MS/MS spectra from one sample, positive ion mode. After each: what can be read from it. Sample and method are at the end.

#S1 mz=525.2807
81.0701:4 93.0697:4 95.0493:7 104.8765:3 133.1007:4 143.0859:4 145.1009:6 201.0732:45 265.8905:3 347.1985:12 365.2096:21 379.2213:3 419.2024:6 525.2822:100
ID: C29H42NaO7+; most likely C29H42O7 as [M+Na]+. No structure assigned. RT = 268 s.
Peaks: m/z 525.2822 C29H42NaO7+ (precursor) | m/z 365.2096 C22H30NaO3+ | m/z 347.1985 C22H28NaO2+ | m/z 201.0732 C7H14NaO5+ | m/z 145.1009 C11H13+ | m/z 143.0859 C11H11+ | m/z 133.1007 C10H13+ | m/z 95.0493 C6H7O+ | m/z 93.0697 C7H9+ | m/z 81.0701 C6H9+

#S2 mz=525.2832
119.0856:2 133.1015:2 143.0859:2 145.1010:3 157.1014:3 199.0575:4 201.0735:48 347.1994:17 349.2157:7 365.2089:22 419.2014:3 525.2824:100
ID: C29H42NaO7+; most likely C29H42O7 as [M+Na]+. No structure assigned. RT = 271 s.
Peaks: m/z 525.2824 C29H42NaO7+ (precursor) | m/z 365.2089 C22H30NaO3+ | m/z 349.2157 C24H29O2+ | m/z 347.1994 C22H28NaO2+ | m/z 201.0735 C7H14NaO5+ | m/z 199.0575 C7H12NaO5+ | m/z 157.1014 C12H13+ | m/z 145.1010 C11H13+ | m/z 143.0859 C11H11+ | m/z 133.1015 C10H13+ | m/z 119.0856 C9H11+

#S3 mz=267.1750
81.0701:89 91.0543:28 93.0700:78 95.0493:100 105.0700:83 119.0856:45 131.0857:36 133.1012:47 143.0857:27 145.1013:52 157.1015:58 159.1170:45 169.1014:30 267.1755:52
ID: Ion formula C19H23O+; adduct and structure open. Likely class: Steroids and steroid derivatives. RT = 272 s.
Peaks: m/z 267.1755 C19H23O+ (precursor) | m/z 169.1014 C13H13+ | m/z 159.1170 C12H15+ | m/z 157.1015 C12H13+ | m/z 145.1013 C11H13+ | m/z 143.0857 C11H11+ | m/z 133.1012 C10H13+ | m/z 131.0857 C10H11+ | m/z 119.0856 C9H11+ | m/z 105.0700 C8H9+ | m/z 95.0493 C6H7O+ | m/z 93.0700 C7H9+ | m/z 91.0543 C7H7+ | m/z 81.0701 C6H9+

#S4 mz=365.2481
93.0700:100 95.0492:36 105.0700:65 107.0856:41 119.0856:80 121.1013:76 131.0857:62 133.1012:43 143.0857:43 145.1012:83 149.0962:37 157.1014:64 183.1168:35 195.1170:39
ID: Ion formula C25H33O2+; adduct and structure open. RT = 281 s.
Peaks: m/z 195.1170 C15H15+ | m/z 183.1168 C14H15+ | m/z 157.1014 C12H13+ | m/z 149.0962 C10H13O+ | m/z 145.1012 C11H13+ | m/z 143.0857 C11H11+ | m/z 133.1012 C10H13+ | m/z 131.0857 C10H11+ | m/z 121.1013 C9H13+ | m/z 119.0856 C9H11+ | m/z 107.0856 C8H11+ | m/z 105.0700 C8H9+ | m/z 95.0492 C6H7O+ | m/z 93.0700 C7H9+

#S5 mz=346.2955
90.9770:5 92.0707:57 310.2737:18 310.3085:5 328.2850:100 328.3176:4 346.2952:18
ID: C19H40NO4+; most likely C19H39NO4 as [M+H]+. No structure assigned. RT = 303 s.
Peaks: m/z 346.2952 C19H40NO4+ (precursor) | m/z 328.2850 C19H38NO3+ | m/z 310.2737 C19H36NO2+ | m/z 92.0707 C3H10NO2+
Candidates for C19H39NO4 [M+H]+, with the chance of each: CCCCCCCCCCCCCCC(O)C(=O)NC(CO)CO (in silico): 14% | other: 86%

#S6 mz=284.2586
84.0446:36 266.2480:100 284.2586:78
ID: C17H34NO2+; most likely C17H33NO2 as [M+H]+. No structure assigned. RT = 311 s.
Peaks: m/z 284.2586 C17H34NO2+ (precursor) | m/z 266.2480 C17H32NO+ | m/z 84.0446 C4H6NO+

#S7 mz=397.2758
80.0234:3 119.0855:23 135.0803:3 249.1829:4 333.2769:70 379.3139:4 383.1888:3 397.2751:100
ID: No confident match or formula. RT = 317 s

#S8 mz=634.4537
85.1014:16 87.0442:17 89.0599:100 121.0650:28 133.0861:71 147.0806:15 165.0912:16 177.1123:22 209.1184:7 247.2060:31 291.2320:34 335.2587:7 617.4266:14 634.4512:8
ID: [M+NH4]+, C33H60O10, CCCCCCCCCc1ccc(OCCOCCOCCOCCOCCOCCOCCOCCOCCO)cc1, Nonoxynol-9 [level 2]. (Benzenoids > Phenol ethers). RT = 323 s.
Peaks: m/z 634.4512 C33H64NO10+ (precursor) | m/z 617.4266 C33H61O10+ | m/z 335.2587 C21H35O3+ | m/z 291.2320 C19H31O2+ | m/z 247.2060 C17H27O+ | m/z 209.1184 C12H17O3+ | m/z 177.1123 C8H17O4+ | m/z 165.0912 C10H13O2+ | m/z 147.0806 C10H11O+ | m/z 133.0861 C6H13O3+ | m/z 121.0650 C8H9O+ | m/z 89.0599 C4H9O2+ | m/z 87.0442 C4H7O2+ | m/z 85.1014 C6H13+

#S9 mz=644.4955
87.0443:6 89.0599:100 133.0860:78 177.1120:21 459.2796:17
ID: C32H70NO11+; most likely C32H66O11 as [M+NH4]+. No structure assigned. Likely class: Organooxygen compounds. RT = 332 s.
Peaks: m/z 459.2796 C20H43O11+ | m/z 177.1120 C8H17O4+ | m/z 133.0860 C6H13O3+ | m/z 89.0599 C4H9O2+ | m/z 87.0443 C4H7O2+
Candidates for C32H66O11 [M+NH4]+, with the chance of each: CCCCCCCCCCCCOCCOCCOCCOCCOCCOCCOCCOCCOCCOCCO: 37% | CC(C)CC(C)CC(CC(C)C)OCCOCCOCCOCCOCCOCCOCCOCCOCCOCCO: 6% | CCCCCCCCCCC(C)OCCOCCOCCOCCOCCOCCOCCOCCOCCOCCO (in silico): 4% | other: 53%

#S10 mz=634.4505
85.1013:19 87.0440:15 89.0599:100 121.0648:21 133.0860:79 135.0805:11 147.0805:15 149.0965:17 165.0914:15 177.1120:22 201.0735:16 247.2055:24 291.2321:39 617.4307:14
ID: Level 3: C33H60O10 | [M+NH4]+ | Nonoxynol-9 or isomer | C(COCCOCCOCCOCCOCCOCCO)OCCOCCOc1ccc(CCCCCCCCC)cc1. RT = 332 s.
Peaks: m/z 291.2321 C19H31O2+ | m/z 247.2055 C17H27O+ | m/z 177.1120 C8H17O4+ | m/z 165.0914 C10H13O2+ | m/z 149.0965 C10H13O+ | m/z 147.0805 C10H11O+ | m/z 135.0805 C9H11O+ | m/z 133.0860 C6H13O3+ | m/z 121.0648 C8H9O+ | m/z 89.0599 C4H9O2+ | m/z 87.0440 C4H7O2+ | m/z 85.1013 C6H13+

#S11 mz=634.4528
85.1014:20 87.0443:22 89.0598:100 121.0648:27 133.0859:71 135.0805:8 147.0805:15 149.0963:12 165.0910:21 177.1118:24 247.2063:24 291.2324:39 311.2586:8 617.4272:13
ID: [M+NH4]+ of Nonoxynol-9 (C33H60O10); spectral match. CCCCCCCCCc1ccc(OCCOCCOCCOCCOCCOCCOCCOCCOCCO)cc1. RT = 335 s.
Peaks: m/z 617.4272 C33H61O10+ | m/z 291.2324 C19H31O2+ | m/z 247.2063 C17H27O+ | m/z 177.1118 C8H17O4+ | m/z 165.0910 C10H13O2+ | m/z 149.0963 C10H13O+ | m/z 147.0805 C10H11O+ | m/z 135.0805 C9H11O+ | m/z 133.0859 C6H13O3+ | m/z 121.0648 C8H9O+ | m/z 89.0598 C4H9O2+ | m/z 87.0443 C4H7O2+ | m/z 85.1014 C6H13+

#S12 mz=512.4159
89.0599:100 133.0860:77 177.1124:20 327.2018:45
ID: C26H58NO8+; most likely C26H54O8 as [M+NH4]+. No structure assigned. Likely class: Organooxygen compounds. RT = 337 s.
Peaks: m/z 327.2018 C14H31O8+ | m/z 177.1124 C8H17O4+ | m/z 133.0860 C6H13O3+ | m/z 89.0599 C4H9O2+
Candidates for C26H54O8 [M+NH4]+, with the chance of each: Dodecylheptaglycol, CCCCCCCCCCCCOCCOCCOCCOCCOCCOCCOCCO: 30% | CCCCCCCCCCC(C)OCCOCCOCCOCCOCCOCCOCCO (in silico): 5% | other: 65%

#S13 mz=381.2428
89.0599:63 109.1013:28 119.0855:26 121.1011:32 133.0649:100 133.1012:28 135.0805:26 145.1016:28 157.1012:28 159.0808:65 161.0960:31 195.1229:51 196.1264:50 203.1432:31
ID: Ion formula C25H33O3+; adduct and structure open. Likely class: Prenol lipids. RT = 342 s.
Peaks: m/z 203.1432 C14H19O+ | m/z 161.0960 C11H13O+ | m/z 159.0808 C11H11O+ | m/z 157.1012 C12H13+ | m/z 145.1016 C11H13+ | m/z 135.0805 C9H11O+ | m/z 133.1012 C10H13+ | m/z 133.0649 C9H9O+ | m/z 121.1011 C9H13+ | m/z 119.0855 C9H11+ | m/z 109.1013 C8H13+

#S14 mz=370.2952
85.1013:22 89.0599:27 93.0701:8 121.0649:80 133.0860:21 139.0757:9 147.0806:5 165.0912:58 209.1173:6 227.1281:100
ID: C21H40NO4+; most likely C21H36O4 as [M+NH4]+. No structure assigned. Likely class: Phenol ethers. RT = 343 s.
Peaks: m/z 227.1281 C12H19O4+ | m/z 165.0912 C10H13O2+ | m/z 147.0806 C10H11O+ | m/z 139.0757 C8H11O2+ | m/z 121.0649 C8H9O+ | m/z 93.0701 C7H9+ | m/z 85.1013 C6H13+
Candidates for C21H36O4 [M+NH4]+, with the chance of each: CCCCCCC(C)(C)c1ccc(OCCOCCOCCO)cc1: 29% | other: 71%

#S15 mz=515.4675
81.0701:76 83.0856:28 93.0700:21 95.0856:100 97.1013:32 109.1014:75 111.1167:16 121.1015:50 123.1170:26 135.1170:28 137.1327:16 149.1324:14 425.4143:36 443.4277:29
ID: C31H63O5+; most likely C31H62O5 as [M+H]+. No structure assigned. RT = 346 s.
Peaks: m/z 425.4143 C31H53+ | m/z 149.1324 C11H17+ | m/z 137.1327 C10H17+ | m/z 135.1170 C10H15+ | m/z 123.1170 C9H15+ | m/z 121.1015 C9H13+ | m/z 111.1167 C8H15+ | m/z 109.1014 C8H13+ | m/z 97.1013 C7H13+ | m/z 95.0856 C7H11+ | m/z 93.0700 C7H9+ | m/z 83.0856 C6H11+ | m/z 81.0701 C6H9+
Candidates for C31H62O5 [M+H]+, with the chance of each: 2-[2,2,3,3-tetrakis(2-hydroxyethyl)cyclohenicosyl]ethanol, OCCC1CCCCCCCCCCCCCCCCCCC(CCO)(CCO)C1(CCO)CCO: 12% | [2,2,3,3-tetrakis(hydroxymethyl)cyclohexacosyl]methanol, OCC1CCCCCCCCCCCCCCCCCCCCCCCC(CO)(CO)C1(CO)CO: 6% | other: 82%

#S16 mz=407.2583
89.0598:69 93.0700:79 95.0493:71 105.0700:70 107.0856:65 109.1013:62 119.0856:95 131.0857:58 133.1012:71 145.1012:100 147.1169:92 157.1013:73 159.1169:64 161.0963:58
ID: Tentative composition C27H35O3+. RT = 348 s.
Peaks: m/z 161.0963 C11H13O+ | m/z 159.1169 C12H15+ | m/z 157.1013 C12H13+ | m/z 147.1169 C11H15+ | m/z 145.1012 C11H13+ | m/z 133.1012 C10H13+ | m/z 131.0857 C10H11+ | m/z 119.0856 C9H11+ | m/z 109.1013 C8H13+ | m/z 107.0856 C8H11+ | m/z 105.0700 C8H9+ | m/z 95.0493 C6H7O+ | m/z 93.0700 C7H9+

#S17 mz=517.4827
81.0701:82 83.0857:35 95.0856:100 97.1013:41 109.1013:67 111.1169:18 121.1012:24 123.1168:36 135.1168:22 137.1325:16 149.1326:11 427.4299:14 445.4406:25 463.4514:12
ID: C31H65O5+; most likely C31H64O5 as [M+H]+. No structure assigned. Likely class: Fatty Acyls. RT = 350 s.
Peaks: m/z 463.4514 C31H59O2+ | m/z 445.4406 C31H57O+ | m/z 427.4299 C31H55+ | m/z 149.1326 C11H17+ | m/z 137.1325 C10H17+ | m/z 135.1168 C10H15+ | m/z 123.1168 C9H15+ | m/z 121.1012 C9H13+ | m/z 111.1169 C8H15+ | m/z 109.1013 C8H13+ | m/z 97.1013 C7H13+ | m/z 95.0856 C7H11+ | m/z 83.0857 C6H11+ | m/z 81.0701 C6H9+

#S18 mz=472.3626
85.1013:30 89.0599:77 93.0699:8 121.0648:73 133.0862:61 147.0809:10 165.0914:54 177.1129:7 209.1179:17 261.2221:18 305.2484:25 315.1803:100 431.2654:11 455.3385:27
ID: C26H50NO6+; most likely C26H46O6 as [M+NH4]+. No structure assigned. Likely class: Benzene and substituted derivatives. RT = 352 s.
Peaks: m/z 455.3385 C26H47O6+ | m/z 315.1803 C16H27O6+ | m/z 209.1179 C12H17O3+ | m/z 165.0914 C10H13O2+ | m/z 147.0809 C10H11O+ | m/z 121.0648 C8H9O+ | m/z 93.0699 C7H9+ | m/z 85.1013 C6H13+
Candidates for C26H46O6 [M+NH4]+, with the chance of each: CCCCCCCC(C)(C)c1ccc(OCCOCCOCCOCCOCCO)cc1 (in silico): 7% | CCCCCCCCCCc1ccc(OCCOCCOCCOCCOCCO)cc1 (in silico): 6% | other: 87%

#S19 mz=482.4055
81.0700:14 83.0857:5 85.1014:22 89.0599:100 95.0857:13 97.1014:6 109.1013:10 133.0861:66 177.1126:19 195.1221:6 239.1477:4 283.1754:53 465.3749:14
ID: C25H56NO7+; most likely C25H52O7 as [M+NH4]+. No structure assigned. RT = 352 s.
Peaks: m/z 283.1754 C12H27O7+ | m/z 195.1221 C8H19O5+ | m/z 109.1013 C8H13+ | m/z 97.1014 C7H13+ | m/z 95.0857 C7H11+ | m/z 85.1014 C6H13+ | m/z 83.0857 C6H11+ | m/z 81.0700 C6H9+
Candidates for C25H52O7 [M+NH4]+, with the chance of each: CCCCCCCCCCCCCOCCOCCOCCOCCOCCOCCO: 30% | CC(C)CCCCCCCCCCOCCOCCOCCOCCOCCOCCO: 9% | other: 61%

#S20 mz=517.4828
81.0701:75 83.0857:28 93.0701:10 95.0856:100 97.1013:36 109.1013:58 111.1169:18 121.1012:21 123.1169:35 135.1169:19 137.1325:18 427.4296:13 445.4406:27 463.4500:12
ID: C31H65O5+; most likely C31H64O5 as [M+H]+. No structure assigned. Likely class: Fatty Acyls. RT = 361 s.
Peaks: m/z 463.4500 C31H59O2+ | m/z 445.4406 C31H57O+ | m/z 427.4296 C31H55+ | m/z 137.1325 C10H17+ | m/z 135.1169 C10H15+ | m/z 123.1169 C9H15+ | m/z 121.1012 C9H13+ | m/z 111.1169 C8H15+ | m/z 109.1013 C8H13+ | m/z 97.1013 C7H13+ | m/z 95.0856 C7H11+ | m/z 93.0701 C7H9+ | m/z 83.0857 C6H11+ | m/z 81.0701 C6H9+

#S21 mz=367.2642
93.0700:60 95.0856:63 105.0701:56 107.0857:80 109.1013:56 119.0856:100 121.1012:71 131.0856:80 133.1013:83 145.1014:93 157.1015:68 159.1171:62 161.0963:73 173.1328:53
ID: Ion formula C25H35O2+; adduct and structure open. Likely class: Prenol lipids. RT = 365 s.
Peaks: m/z 173.1328 C13H17+ | m/z 161.0963 C11H13O+ | m/z 159.1171 C12H15+ | m/z 157.1015 C12H13+ | m/z 145.1014 C11H13+ | m/z 133.1013 C10H13+ | m/z 131.0856 C10H11+ | m/z 121.1012 C9H13+ | m/z 119.0856 C9H11+ | m/z 109.1013 C8H13+ | m/z 107.0857 C8H11+ | m/z 105.0701 C8H9+ | m/z 95.0856 C7H11+ | m/z 93.0700 C7H9+

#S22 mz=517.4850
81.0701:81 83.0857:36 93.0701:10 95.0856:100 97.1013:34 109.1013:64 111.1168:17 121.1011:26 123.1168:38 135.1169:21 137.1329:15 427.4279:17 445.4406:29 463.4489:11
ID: C31H65O5+; most likely C31H64O5 as [M+H]+. No structure assigned. Likely class: Fatty Acyls. RT = 367 s.
Peaks: m/z 445.4406 C31H57O+ | m/z 137.1329 C10H17+ | m/z 135.1169 C10H15+ | m/z 123.1168 C9H15+ | m/z 121.1011 C9H13+ | m/z 111.1168 C8H15+ | m/z 109.1013 C8H13+ | m/z 97.1013 C7H13+ | m/z 95.0856 C7H11+ | m/z 93.0701 C7H9+ | m/z 83.0857 C6H11+ | m/z 81.0701 C6H9+

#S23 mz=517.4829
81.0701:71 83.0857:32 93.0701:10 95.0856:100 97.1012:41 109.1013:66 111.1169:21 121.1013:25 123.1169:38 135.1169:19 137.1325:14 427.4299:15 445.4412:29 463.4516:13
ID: C31H65O5+; most likely C31H64O5 as [M+H]+. No structure assigned. Likely class: Fatty Acyls. RT = 372 s.
Peaks: m/z 463.4516 C31H59O2+ | m/z 445.4412 C31H57O+ | m/z 427.4299 C31H55+ | m/z 137.1325 C10H17+ | m/z 135.1169 C10H15+ | m/z 123.1169 C9H15+ | m/z 121.1013 C9H13+ | m/z 111.1169 C8H15+ | m/z 109.1013 C8H13+ | m/z 97.1012 C7H13+ | m/z 95.0856 C7H11+ | m/z 93.0701 C7H9+ | m/z 83.0857 C6H11+ | m/z 81.0701 C6H9+

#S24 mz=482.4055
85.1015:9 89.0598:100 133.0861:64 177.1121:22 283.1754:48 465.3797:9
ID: C25H56NO7+; most likely C25H52O7 as [M+NH4]+. No structure assigned. RT = 375 s.
Peaks: m/z 465.3797 C25H53O7+ | m/z 283.1754 C12H27O7+ | m/z 85.1015 C6H13+
Candidates for C25H52O7 [M+NH4]+, with the chance of each: CCCCCCCCCCCCCOCCOCCOCCOCCOCCOCCO: 28% | CCCCCCCCCCCC(C)OCCOCCOCCOCCOCCOCCO (in silico): 6% | other: 66%

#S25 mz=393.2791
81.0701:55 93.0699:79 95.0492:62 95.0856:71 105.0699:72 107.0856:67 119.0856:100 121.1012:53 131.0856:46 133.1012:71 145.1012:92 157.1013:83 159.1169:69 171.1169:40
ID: C27H37O2+; most likely C27H36O2 as [M+H]+. No structure assigned. Likely class: Prenol lipids. RT = 375 s.
Peaks: m/z 171.1169 C13H15+ | m/z 159.1169 C12H15+ | m/z 157.1013 C12H13+ | m/z 145.1012 C11H13+ | m/z 133.1012 C10H13+ | m/z 131.0856 C10H11+ | m/z 121.1012 C9H13+ | m/z 119.0856 C9H11+ | m/z 107.0856 C8H11+ | m/z 105.0699 C8H9+ | m/z 95.0856 C7H11+ | m/z 95.0492 C6H7O+ | m/z 93.0699 C7H9+ | m/z 81.0701 C6H9+
Candidates for C27H36O2 [M+H]+, with the chance of each: 3-hydroxy-10'-apo-alpha-carotenal, CC(C=CC=O)=CC=CC=C(C)C=CC=C(C)C=CC1C(C)=CC(O)CC1(C)C: 34% | other: 66%

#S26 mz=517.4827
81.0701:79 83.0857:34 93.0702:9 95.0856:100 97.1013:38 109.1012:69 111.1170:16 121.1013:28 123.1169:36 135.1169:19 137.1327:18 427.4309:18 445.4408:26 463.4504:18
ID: C31H65O5+; most likely C31H64O5 as [M+H]+. No structure assigned. RT = 377 s.
Peaks: m/z 463.4504 C31H59O2+ | m/z 445.4408 C31H57O+ | m/z 427.4309 C31H55+ | m/z 137.1327 C10H17+ | m/z 135.1169 C10H15+ | m/z 123.1169 C9H15+ | m/z 121.1013 C9H13+ | m/z 111.1170 C8H15+ | m/z 109.1012 C8H13+ | m/z 97.1013 C7H13+ | m/z 95.0856 C7H11+ | m/z 93.0702 C7H9+ | m/z 83.0857 C6H11+ | m/z 81.0701 C6H9+

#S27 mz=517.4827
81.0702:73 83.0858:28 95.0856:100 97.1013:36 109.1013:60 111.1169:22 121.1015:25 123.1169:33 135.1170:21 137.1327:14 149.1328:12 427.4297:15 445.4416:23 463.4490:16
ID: C31H65O5+; most likely C31H64O5 as [M+H]+. No structure assigned. Likely class: Fatty Acyls. RT = 382 s.
Peaks: m/z 445.4416 C31H57O+ | m/z 427.4297 C31H55+ | m/z 149.1328 C11H17+ | m/z 137.1327 C10H17+ | m/z 135.1170 C10H15+ | m/z 123.1169 C9H15+ | m/z 121.1015 C9H13+ | m/z 111.1169 C8H15+ | m/z 109.1013 C8H13+ | m/z 97.1013 C7H13+ | m/z 95.0856 C7H11+ | m/z 83.0858 C6H11+ | m/z 81.0702 C6H9+

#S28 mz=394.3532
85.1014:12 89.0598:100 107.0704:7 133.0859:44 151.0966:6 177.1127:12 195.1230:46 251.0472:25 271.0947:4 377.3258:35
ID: C21H48NO5+; most likely C21H44O5 as [M+NH4]+. No structure assigned. Likely class: Organooxygen compounds. RT = 384 s.
Peaks: m/z 377.3258 C21H45O5+ | m/z 195.1230 C8H19O5+ | m/z 151.0966 C6H15O4+ | m/z 107.0704 C4H11O3+ | m/z 85.1014 C6H13+
Candidates for C21H44O5 [M+NH4]+, with the chance of each: 2-[2-[2-(2-tridecoxyethoxy)ethoxy]ethoxy]ethanol, CCCCCCCCCCCCCOCCOCCOCCOCCO: 13% | 2-[2-[2-(2-tridecan-7-yloxyethoxy)ethoxy]ethoxy]ethanol, CCCCCCC(CCCCCC)OCCOCCOCCOCCO: 6% | CCCCCCCCCCCC(C)OCCOCCOCCOCCO (in silico): 4% | other: 77%

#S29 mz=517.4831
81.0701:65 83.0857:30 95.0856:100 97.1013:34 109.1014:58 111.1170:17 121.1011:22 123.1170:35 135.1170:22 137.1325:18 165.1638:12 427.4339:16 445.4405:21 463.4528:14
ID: C31H65O5+; most likely C31H64O5 as [M+H]+. No structure assigned. RT = 388 s.
Peaks: m/z 463.4528 C31H59O2+ | m/z 445.4405 C31H57O+ | m/z 165.1638 C12H21+ | m/z 137.1325 C10H17+ | m/z 135.1170 C10H15+ | m/z 123.1170 C9H15+ | m/z 121.1011 C9H13+ | m/z 111.1170 C8H15+ | m/z 109.1014 C8H13+ | m/z 97.1013 C7H13+ | m/z 95.0856 C7H11+ | m/z 83.0857 C6H11+ | m/z 81.0701 C6H9+

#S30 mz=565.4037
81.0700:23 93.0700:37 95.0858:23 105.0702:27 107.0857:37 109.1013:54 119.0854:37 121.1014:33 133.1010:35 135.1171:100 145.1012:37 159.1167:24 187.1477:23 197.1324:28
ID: Ion formula C40H53O2+; adduct and structure open. Likely class: Prenol lipids. RT = 389 s.
Peaks: m/z 197.1324 C15H17+ | m/z 187.1477 C14H19+ | m/z 159.1167 C12H15+ | m/z 145.1012 C11H13+ | m/z 135.1171 C10H15+ | m/z 133.1010 C10H13+ | m/z 121.1014 C9H13+ | m/z 119.0854 C9H11+ | m/z 109.1013 C8H13+ | m/z 107.0857 C8H11+ | m/z 105.0702 C8H9+ | m/z 95.0858 C7H11+ | m/z 93.0700 C7H9+ | m/z 81.0700 C6H9+
Candidates for C40H52O2 [M+H]+, with the chance of each: CC(C#CC1=C(C)CC(O)CC1(C)C)=CC=CC(C)=CC=CC=C(C)C=CC=C(C)C#CC1C(C)=CC(O)CC1(C)C: 12% | other: 88%

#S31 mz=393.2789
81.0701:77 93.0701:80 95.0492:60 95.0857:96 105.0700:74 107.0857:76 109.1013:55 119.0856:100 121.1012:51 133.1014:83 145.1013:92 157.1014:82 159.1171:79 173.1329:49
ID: C27H37O2+; most likely C27H36O2 as [M+H]+. No structure assigned. Likely class: Prenol lipids. RT = 393 s.
Peaks: m/z 173.1329 C13H17+ | m/z 159.1171 C12H15+ | m/z 157.1014 C12H13+ | m/z 145.1013 C11H13+ | m/z 133.1014 C10H13+ | m/z 121.1012 C9H13+ | m/z 119.0856 C9H11+ | m/z 109.1013 C8H13+ | m/z 107.0857 C8H11+ | m/z 105.0700 C8H9+ | m/z 95.0857 C7H11+ | m/z 95.0492 C6H7O+ | m/z 93.0701 C7H9+ | m/z 81.0701 C6H9+
Candidates for C27H36O2 [M+H]+, with the chance of each: 3-hydroxy-10'-apo-alpha-carotenal, CC(C=CC=O)=CC=CC=C(C)C=CC=C(C)C=CC1C(C)=CC(O)CC1(C)C: 34% | other: 66%

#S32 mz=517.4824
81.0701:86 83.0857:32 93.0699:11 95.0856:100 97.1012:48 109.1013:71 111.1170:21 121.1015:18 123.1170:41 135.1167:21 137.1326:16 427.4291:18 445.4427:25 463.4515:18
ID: C31H65O5+; most likely C31H64O5 as [M+H]+. No structure assigned. Likely class: Fatty Acyls. RT = 394 s.
Peaks: m/z 463.4515 C31H59O2+ | m/z 427.4291 C31H55+ | m/z 137.1326 C10H17+ | m/z 135.1167 C10H15+ | m/z 123.1170 C9H15+ | m/z 121.1015 C9H13+ | m/z 111.1170 C8H15+ | m/z 109.1013 C8H13+ | m/z 97.1012 C7H13+ | m/z 95.0856 C7H11+ | m/z 93.0699 C7H9+ | m/z 83.0857 C6H11+ | m/z 81.0701 C6H9+

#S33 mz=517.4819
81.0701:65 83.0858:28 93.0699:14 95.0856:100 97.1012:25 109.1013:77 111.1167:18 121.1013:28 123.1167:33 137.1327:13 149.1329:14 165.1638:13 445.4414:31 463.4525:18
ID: C31H65O5+; most likely C31H64O5 as [M+H]+. No structure assigned. Likely class: Fatty Acyls. RT = 405 s.
Peaks: m/z 463.4525 C31H59O2+ | m/z 445.4414 C31H57O+ | m/z 165.1638 C12H21+ | m/z 149.1329 C11H17+ | m/z 137.1327 C10H17+ | m/z 123.1167 C9H15+ | m/z 121.1013 C9H13+ | m/z 111.1167 C8H15+ | m/z 109.1013 C8H13+ | m/z 97.1012 C7H13+ | m/z 95.0856 C7H11+ | m/z 93.0699 C7H9+ | m/z 83.0858 C6H11+ | m/z 81.0701 C6H9+

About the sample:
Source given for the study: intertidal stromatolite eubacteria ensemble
MS platform: Q Exactive
Study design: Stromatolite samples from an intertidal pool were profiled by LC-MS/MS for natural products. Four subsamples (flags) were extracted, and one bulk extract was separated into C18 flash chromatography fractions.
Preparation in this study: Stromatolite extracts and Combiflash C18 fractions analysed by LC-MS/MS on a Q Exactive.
Setting: intertidal pool
Dataset: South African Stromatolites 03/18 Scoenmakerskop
